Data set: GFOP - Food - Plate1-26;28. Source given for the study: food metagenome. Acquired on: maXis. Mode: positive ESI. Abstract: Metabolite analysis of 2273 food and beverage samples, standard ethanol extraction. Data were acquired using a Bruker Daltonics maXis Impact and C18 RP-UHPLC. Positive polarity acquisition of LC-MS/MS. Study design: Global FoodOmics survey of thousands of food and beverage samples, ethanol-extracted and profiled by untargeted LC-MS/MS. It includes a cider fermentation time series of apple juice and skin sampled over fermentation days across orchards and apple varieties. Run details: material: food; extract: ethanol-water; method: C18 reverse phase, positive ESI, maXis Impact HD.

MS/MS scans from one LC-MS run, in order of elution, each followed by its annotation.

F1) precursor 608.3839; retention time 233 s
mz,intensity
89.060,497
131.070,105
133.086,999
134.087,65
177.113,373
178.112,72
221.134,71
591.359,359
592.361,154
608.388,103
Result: Level 3: C26H54O14 | [M+NH4]+ | HO-PEG13-OH or isomer | OCCOCCOCCOCCOCCOCCOCCOCCOCCOCCOCCOCCOCCO.
Peak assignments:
  m/z 608.388 precursor
  m/z 177.113 C8H17O4+
  m/z 133.086 C6H13O3+
  m/z 89.060 C4H9O2+

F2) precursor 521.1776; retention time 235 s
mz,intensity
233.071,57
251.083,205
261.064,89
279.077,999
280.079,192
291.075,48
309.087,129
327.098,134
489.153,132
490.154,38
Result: Unknown.

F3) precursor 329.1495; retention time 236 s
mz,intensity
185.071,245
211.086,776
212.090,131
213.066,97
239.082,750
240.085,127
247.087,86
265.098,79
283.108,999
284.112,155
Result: Ion C18H21N2O4+, likely [M+H]+ of C18H20N2O4; structure open. Likely class: Harmala alkaloids. Confidence 1.00.
Peak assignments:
  m/z 283.108 C16H15N2O3+
  m/z 265.098 C16H13N2O2+
  m/z 247.087 C16H11N2O+
  m/z 239.082 C14H11N2O2+
  m/z 213.066 C12H9N2O2+
  m/z 211.086 C13H11N2O+
  m/z 185.071 C11H9N2O+
Ranked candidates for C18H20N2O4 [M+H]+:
  CCOC(CC(=O)c1nccc2c1[nH]c1ccccc12)C(O)CO (in silico) 12%
  none of these 88%

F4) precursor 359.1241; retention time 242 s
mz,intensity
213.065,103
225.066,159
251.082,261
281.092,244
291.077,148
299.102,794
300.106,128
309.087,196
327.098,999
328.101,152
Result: Ion C18H19N2O6+, likely [M+H]+ of C18H18N2O6; structure open. Confidence 0.97.
Peak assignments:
  m/z 327.098 C17H15N2O5+
  m/z 309.087 C17H13N2O4+
  m/z 299.102 C16H15N2O4+
  m/z 291.077 C17H11N2O3+
  m/z 281.092 C16H13N2O3+
  m/z 251.082 C15H11N2O2+
  m/z 225.066 C13H9N2O2+

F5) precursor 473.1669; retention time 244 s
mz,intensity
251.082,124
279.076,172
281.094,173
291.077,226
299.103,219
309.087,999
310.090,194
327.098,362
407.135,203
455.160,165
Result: Ion C22H25N4O8+, likely [M+H]+ of C22H24N4O8; structure open. Confidence 0.94.
Peak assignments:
  m/z 407.135 C21H19N4O5+
  m/z 327.098 C17H15N2O5+
  m/z 309.087 C17H13N2O4+
  m/z 299.103 C16H15N2O4+
  m/z 291.077 C17H11N2O3+
  m/z 279.076 C16H11N2O3+
  m/z 251.082 C15H11N2O2+

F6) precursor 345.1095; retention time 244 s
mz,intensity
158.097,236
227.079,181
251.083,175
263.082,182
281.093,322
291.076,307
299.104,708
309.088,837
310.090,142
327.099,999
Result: Ion C17H17N2O6+, likely [M+H]+ of C17H16N2O6; structure open. Likely class: Harmala alkaloids. Confidence 0.99.
Peak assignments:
  m/z 327.099 C17H15N2O5+
  m/z 309.088 C17H13N2O4+
  m/z 299.104 C16H15N2O4+
  m/z 291.076 C17H11N2O3+
  m/z 281.093 C16H13N2O3+
  m/z 263.082 C16H11N2O2+
  m/z 227.079 C10H13NO5+•
  m/z 158.097 C11H12N+

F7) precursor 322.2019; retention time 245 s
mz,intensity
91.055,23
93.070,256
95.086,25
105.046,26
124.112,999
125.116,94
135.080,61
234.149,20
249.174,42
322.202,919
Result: Ion C18H28NO4+, likely [M+H]+ of C18H27NO4; structure open. Confidence 0.98.
Peak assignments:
  m/z 322.202 precursor
  m/z 135.080 C9H11O+
  m/z 124.112 C8H14N+
  m/z 93.070 C7H9+

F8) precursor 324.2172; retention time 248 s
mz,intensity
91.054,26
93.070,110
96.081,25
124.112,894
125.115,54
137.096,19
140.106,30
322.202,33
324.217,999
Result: Ion C18H30NO4+, likely [M+H]+ of C18H29NO4; structure open. Confidence 0.98.
Peak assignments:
  m/z 324.217 precursor
  m/z 124.112 C8H14N+
  m/z 93.070 C7H9+
Ranked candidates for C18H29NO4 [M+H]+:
  CN1C2CCC1CC(OC(=O)C1C(O)C(O)C3CC1C3(C)C)C2 24%
  none of these 76%

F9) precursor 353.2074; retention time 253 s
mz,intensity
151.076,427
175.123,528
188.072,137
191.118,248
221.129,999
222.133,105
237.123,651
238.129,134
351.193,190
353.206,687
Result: Ion formula probably C18H29N2O5+. Confidence 0.77.
Peak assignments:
  m/z 353.206 precursor
  m/z 237.123 C12H17N2O3+
  m/z 221.129 C12H17N2O2+
  m/z 191.118 C11H15N2O+
  m/z 175.123 C11H15N2+
  m/z 151.076 C9H11O2+

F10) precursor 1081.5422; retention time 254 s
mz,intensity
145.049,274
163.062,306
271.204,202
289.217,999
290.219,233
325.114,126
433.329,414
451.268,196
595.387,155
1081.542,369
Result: Ion formula C51H85O24+; adduct and structure open. Confidence 0.99.
Peak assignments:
  m/z 1081.542 precursor
  m/z 595.387 C33H55O9+
  m/z 451.268 C25H39O7+
  m/z 325.114 C12H21O10+
  m/z 289.217 C19H29O2+
  m/z 145.049 C6H9O4+

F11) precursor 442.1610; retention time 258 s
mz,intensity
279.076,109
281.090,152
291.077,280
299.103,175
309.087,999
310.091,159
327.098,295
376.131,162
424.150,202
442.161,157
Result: Ion C22H24N3O7+, likely [M+H]+ of C22H23N3O7; structure open. Likely class: Harmala alkaloids. Confidence 0.98.
Peak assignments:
  m/z 442.161 precursor
  m/z 424.150 C22H22N3O6+
  m/z 376.131 C21H18N3O4+
  m/z 327.098 C17H15N2O5+
  m/z 309.087 C17H13N2O4+
  m/z 299.103 C16H15N2O4+
  m/z 291.077 C17H11N2O3+
  m/z 281.090 C13H15NO6+•
  m/z 279.076 C16H11N2O3+
Ranked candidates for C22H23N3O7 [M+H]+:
  O=C(CC(O)C(O)CO)c1nc(C(=O)N2CCCC2C(=O)O)cc2c1[nH]c1ccccc12 (in silico) 17%
  none of these 83%

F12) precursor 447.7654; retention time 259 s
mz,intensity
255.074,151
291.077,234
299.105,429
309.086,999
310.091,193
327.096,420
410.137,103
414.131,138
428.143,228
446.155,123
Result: Unassigned.
